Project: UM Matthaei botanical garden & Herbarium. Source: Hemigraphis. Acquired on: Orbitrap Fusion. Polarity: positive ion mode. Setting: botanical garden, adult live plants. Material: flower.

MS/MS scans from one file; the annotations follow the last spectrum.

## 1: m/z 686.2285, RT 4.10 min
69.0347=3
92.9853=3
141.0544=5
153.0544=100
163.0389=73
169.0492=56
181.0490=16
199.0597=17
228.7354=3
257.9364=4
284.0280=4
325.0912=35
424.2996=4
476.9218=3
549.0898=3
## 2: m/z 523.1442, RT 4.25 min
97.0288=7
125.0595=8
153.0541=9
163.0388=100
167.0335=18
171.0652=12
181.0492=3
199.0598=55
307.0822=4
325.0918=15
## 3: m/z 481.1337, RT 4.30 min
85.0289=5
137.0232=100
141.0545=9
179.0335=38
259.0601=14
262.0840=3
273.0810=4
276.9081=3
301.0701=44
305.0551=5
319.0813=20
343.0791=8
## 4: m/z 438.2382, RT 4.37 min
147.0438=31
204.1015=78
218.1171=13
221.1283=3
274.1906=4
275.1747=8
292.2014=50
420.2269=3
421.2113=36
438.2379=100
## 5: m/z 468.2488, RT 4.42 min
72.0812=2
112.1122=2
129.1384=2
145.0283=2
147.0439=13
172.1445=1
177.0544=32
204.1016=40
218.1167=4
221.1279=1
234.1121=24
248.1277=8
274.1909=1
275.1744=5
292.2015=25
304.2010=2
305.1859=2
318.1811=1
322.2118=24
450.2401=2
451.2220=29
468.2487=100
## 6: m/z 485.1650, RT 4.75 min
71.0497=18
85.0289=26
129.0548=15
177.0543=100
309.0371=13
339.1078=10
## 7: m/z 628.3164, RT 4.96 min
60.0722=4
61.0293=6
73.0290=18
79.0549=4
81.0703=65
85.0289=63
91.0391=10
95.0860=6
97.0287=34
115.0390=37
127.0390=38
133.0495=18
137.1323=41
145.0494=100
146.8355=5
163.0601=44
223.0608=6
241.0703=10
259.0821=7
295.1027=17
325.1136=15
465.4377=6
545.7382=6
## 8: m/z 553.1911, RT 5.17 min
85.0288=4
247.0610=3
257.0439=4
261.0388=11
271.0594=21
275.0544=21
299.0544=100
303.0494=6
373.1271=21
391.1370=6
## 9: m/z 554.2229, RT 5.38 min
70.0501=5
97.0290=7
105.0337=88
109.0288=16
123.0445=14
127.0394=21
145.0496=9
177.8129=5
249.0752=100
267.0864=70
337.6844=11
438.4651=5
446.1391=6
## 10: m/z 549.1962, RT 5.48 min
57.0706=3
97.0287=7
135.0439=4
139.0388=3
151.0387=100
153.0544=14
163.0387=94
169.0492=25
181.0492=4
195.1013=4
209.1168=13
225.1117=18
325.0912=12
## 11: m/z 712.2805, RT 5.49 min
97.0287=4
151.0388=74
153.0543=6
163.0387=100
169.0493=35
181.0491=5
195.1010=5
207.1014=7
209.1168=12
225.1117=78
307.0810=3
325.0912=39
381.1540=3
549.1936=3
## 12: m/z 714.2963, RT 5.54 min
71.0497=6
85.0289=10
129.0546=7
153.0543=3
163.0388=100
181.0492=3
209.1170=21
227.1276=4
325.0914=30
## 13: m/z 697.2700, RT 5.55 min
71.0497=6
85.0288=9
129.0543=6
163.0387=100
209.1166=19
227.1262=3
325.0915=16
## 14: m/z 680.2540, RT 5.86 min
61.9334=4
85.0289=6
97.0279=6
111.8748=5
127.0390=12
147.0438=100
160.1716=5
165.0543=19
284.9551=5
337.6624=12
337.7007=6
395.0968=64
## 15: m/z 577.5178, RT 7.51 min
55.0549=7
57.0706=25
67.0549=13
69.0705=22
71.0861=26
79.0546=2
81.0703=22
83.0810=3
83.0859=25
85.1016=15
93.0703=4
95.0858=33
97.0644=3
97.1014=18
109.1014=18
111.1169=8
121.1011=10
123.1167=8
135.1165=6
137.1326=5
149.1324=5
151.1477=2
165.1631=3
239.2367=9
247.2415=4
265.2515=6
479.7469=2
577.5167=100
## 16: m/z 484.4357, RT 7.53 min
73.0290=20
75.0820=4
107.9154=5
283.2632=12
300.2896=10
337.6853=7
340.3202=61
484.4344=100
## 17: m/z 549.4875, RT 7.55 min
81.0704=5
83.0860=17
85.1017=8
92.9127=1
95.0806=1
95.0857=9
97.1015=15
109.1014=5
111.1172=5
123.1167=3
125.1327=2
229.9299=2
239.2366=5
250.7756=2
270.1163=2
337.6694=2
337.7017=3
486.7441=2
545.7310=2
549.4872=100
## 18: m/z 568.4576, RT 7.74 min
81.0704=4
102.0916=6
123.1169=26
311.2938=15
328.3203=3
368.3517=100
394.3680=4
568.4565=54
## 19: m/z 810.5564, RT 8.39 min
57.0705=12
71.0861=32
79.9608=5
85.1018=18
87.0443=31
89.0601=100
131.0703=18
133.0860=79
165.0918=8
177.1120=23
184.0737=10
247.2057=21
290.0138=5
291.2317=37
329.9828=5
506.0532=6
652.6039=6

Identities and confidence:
1 (686.2285): Ion C30H40NO17+, likely [M+NH4]+ of C30H36O17; structure open.
Peak assignments: 325.0912 C15H17O8+; 199.0597 C9H11O5+; 181.0490 C9H9O4+; 169.0492 C8H9O4+; 153.0544 C8H9O3+; 141.0544 C7H9O3+
2 (523.1442): Ion C24H27O13+, likely [M+H]+ of C24H26O13; structure open.
Peak assignments: 325.0918 C15H17O8+ loss of C9H10O5; 199.0598 C9H11O5+; 171.0652 C8H11O4+; 167.0335 C8H7O4+; 153.0541 C8H9O3+; 125.0595 C7H9O2+; 97.0288 C5H5O2+
3 (481.1337): Ion C22H25O12+, likely [M+H]+ of C22H24O12; structure open. Likely class: Flavonoids. (p = 0.99).
Peak assignments: 319.0813 C16H15O7+ loss of C6H10O5; 301.0701 C16H13O6+ loss of C6H12O6; 273.0810 C8H17O10+; 259.0601 C14H11O5+; 179.0335 C9H7O4+; 141.0545 C7H9O3+; 137.0232 C7H5O3+; 85.0289 C4H5O2+
4 (438.2382): The ion is C25H32N3O4+. (p = 1.00).
Peak assignments: 438.2379 C25H32N3O4+ (precursor); 421.2113 C25H29N2O4+ loss of NH3; 292.2014 C16H26N3O2+ loss of C9H6O2; 275.1747 C16H23N2O2+ loss of C9H9NO2; 274.1906 C16H24N3O+ loss of C9H8O3; 218.1171 C13H16NO2+; 204.1015 C12H14NO2+; 147.0438 C9H7O2+
5 (468.2488): The ion is C26H34N3O5+.
Peak assignments: 468.2487 C26H34N3O5+ (precursor); 451.2220 C26H31N2O5+ loss of NH3; 450.2401 C26H32N3O4+ loss of H2O; 322.2118 C17H28N3O3+ loss of C9H6O2; 305.1859 C17H25N2O3+ loss of C9H9NO2; 304.2010 C17H26N3O2+ loss of C9H8O3; 292.2015 C16H26N3O2+ loss of C10H8O3; 275.1744 C16H23N2O2+ loss of C10H11NO3; 248.1277 C14H18NO3+; 234.1121 C13H16NO3+; 218.1167 C13H16NO2+; 204.1016 C12H14NO2+; 177.0544 C10H9O3+; 147.0439 C9H7O2+; 145.0283 C9H5O2+; 129.1384 C7H17N2+; 72.0812 C4H10N+
6 (485.1650): The ion is C22H29O12+.
Peak assignments: 339.1078 C16H19O8+ loss of C6H10O4; 177.0543 C10H9O3+; 129.0548 C6H9O3+; 85.0289 C4H5O2+; 71.0497 C4H7O+
7 (628.3164): Ion C27H50NO15+, likely [M+NH4]+ of C27H46O15; structure open. (p = 0.99).
Peak assignments: 325.1136 C12H21O10+; 295.1027 C11H19O9+; 259.0821 C11H15O7+; 241.0703 C11H13O6+; 223.0608 C11H11O5+; 163.0601 C6H11O5+; 145.0494 C6H9O4+; 137.1323 C10H17+; 133.0495 C5H9O4+; 127.0390 C6H7O3+; 115.0390 C5H7O3+; 97.0287 C5H5O2+; 95.0860 C7H11+; 91.0391 C3H7O3+; 85.0289 C4H5O2+; 81.0703 C6H9+; 79.0549 C6H7+; 73.0290 C3H5O2+; 61.0293 C2H5O2+
8 (553.1911): The ion is C26H33O13+. (p = 0.98).
Peak assignments: 373.1271 C20H21O7+ loss of C6H12O6; 303.0494 C15H11O7+; 299.0544 C16H11O6+; 275.0544 C14H11O6+; 271.0594 C15H11O5+; 261.0388 C13H9O6+; 257.0439 C14H9O5+
9 (554.2229): Ion C26H36NO12+, likely [M+NH4]+ of C26H32O12; structure open. Likely class: Organooxygen compounds. (p = 0.96).
Structure candidates for C26H32O12 [M+NH4]+, most likely first: 0.21 O=C(OCC1OC(OCC2OC(OCc3ccccc3)C(O)C(O)C2O)C(O)C(O)C1O)c1ccccc1; 0.79 none of these
Peak assignments: 267.0864 C13H15O6+; 249.0752 C13H13O5+; 145.0496 C6H9O4+; 127.0394 C6H7O3+; 123.0445 C7H7O2+; 109.0288 C6H5O2+; 105.0337 C7H5O+; 97.0290 C5H5O2+
10 (549.1962): The ion is C27H33O12+. (p = 1.00).
Peak assignments: 325.0912 C15H17O8+; 225.1117 C12H17O4+; 209.1168 C12H17O3+; 169.0492 C8H9O4+; 153.0544 C8H9O3+; 151.0387 C8H7O3+; 97.0287 C5H5O2+
11 (712.2805): Ion C33H46NO16+, likely [M+NH4]+ of C33H42O16; structure open. (p = 0.95).
Peak assignments: 325.0912 C15H17O8+; 225.1117 C12H17O4+; 209.1168 C12H17O3+; 207.1014 C12H15O3+; 195.1010 C11H15O3+; 181.0491 C9H9O4+; 169.0493 C8H9O4+; 153.0543 C8H9O3+; 151.0388 C8H7O3+
12 (714.2963): Ion C33H48NO16+, likely [M+NH4]+ of C33H44O16; structure open. (p = 0.99).
Peak assignments: 325.0914 C15H17O8+; 209.1170 C12H17O3+; 129.0546 C6H9O3+; 85.0289 C4H5O2+; 71.0497 C4H7O+
13 (697.2700): The ion is C33H45O16+. (p = 0.96).
Peak assignments: 325.0915 C15H17O8+; 209.1166 C12H17O3+; 129.0543 C6H9O3+; 85.0288 C4H5O2+; 71.0497 C4H7O+
14 (680.2540): Ion C32H42NO15+, likely [M+NH4]+ of C32H38O15; structure open. Likely class: Cinnamic acids and derivatives. (p = 0.96).
Peak assignments: 395.0968 C18H19O10+; 165.0543 C9H9O3+; 147.0438 C9H7O2+; 127.0390 C6H7O3+; 97.0279 C5H5O2+; 85.0289 C4H5O2+
15 (577.5178): Ion formula probably C37H69O4+.
Peak assignments: 577.5167 C37H69O4+ (precursor); 265.2515 C18H33O+; 247.2415 C18H31+; 239.2367 C16H31O+; 165.1631 C12H21+; 151.1477 C11H19+; 149.1324 C11H17+; 137.1326 C10H17+; 135.1165 C10H15+; 123.1167 C9H15+; 121.1011 C9H13+; 111.1169 C8H15+; 109.1014 C8H13+; 97.1014 C7H13+; 97.0644 C6H9O+; 95.0858 C7H11+; 93.0703 C7H9+; 85.1016 C6H13+; 83.0859 C6H11+; 81.0703 C6H9+; 79.0546 C6H7+; 71.0861 C5H11+; 69.0705 C5H9+; 67.0549 C5H7+; 57.0706 C4H9+; 55.0549 C4H7+
16 (484.4357): The ion is C29H58NO4+. Likely class: Fatty Acyls. (p = 0.92).
Peak assignments: 484.4344 C29H58NO4+ (precursor); 340.3202 C21H42NO2+ loss of C8H16O2; 300.2896 C18H38NO2+ loss of C11H20O2; 283.2632 C18H35O2+; 73.0290 C3H5O2+
17 (549.4875): The ion is C35H65O4+. (p = 0.99).
Peak assignments: 549.4872 C35H65O4+ (precursor); 239.2366 C16H31O+; 125.1327 C9H17+; 123.1167 C9H15+; 111.1172 C8H15+; 109.1014 C8H13+; 97.1015 C7H13+; 95.0857 C7H11+; 85.1017 C6H13+; 83.0860 C6H11+; 81.0704 C6H9+
18 (568.4576): The ion is C33H62NO6+. Likely class: Fatty Acyls. (p = 0.99).
Peak assignments: 568.4565 C33H62NO6+ (precursor); 394.3680 C25H48NO2+ loss of C8H14O4; 368.3517 C23H46NO2+; 311.2938 C20H39O2+; 123.1169 C9H15+; 102.0916 C5H12NO+
19 (810.5564): Ion C41H80NO14+, likely [M+NH4]+ of C41H76O14; structure open. Likely class: Phenol ethers. (p = 0.92).
Structure candidates for C41H76O14 [M+NH4]+, most likely first: 0.46 CCCCCCCCCc1ccc(OCCOCCOCCOCCOCCOCCOCCOCCOCCOCCOCCOCCOCCO)cc1; 0.07 CCCCCCC(C)(C)c1ccc(OCCOCCOCCOCCOCCOCCOCCOCCOCCOCCOCCOCCOCCO)cc1; 0.05 CCC(C)CCC(CC)c1ccc(OCCOCCOCCOCCOCCOCCOCCOCCOCCOCCOCCOCCOCCO)cc1; 0.04 CCCCCC(C)(CC)c1ccc(OCCOCCOCCOCCOCCOCCOCCOCCOCCOCCOCCOCCOCCO)cc1; 0.38 none of these
Peak assignments: 291.2317 C19H31O2+; 290.0138 C9H8NO10+; 247.2057 C17H27O+; 184.0737 C9H12O4+•; 177.1120 C8H17O4+; 165.0918 C10H13O2+; 133.0860 C6H13O3+; 131.0703 C6H11O3+; 89.0601 C4H9O2+; 87.0443 C4H7O2+; 85.1018 C6H13+; 71.0861 C5H11+; 57.0705 C4H9+
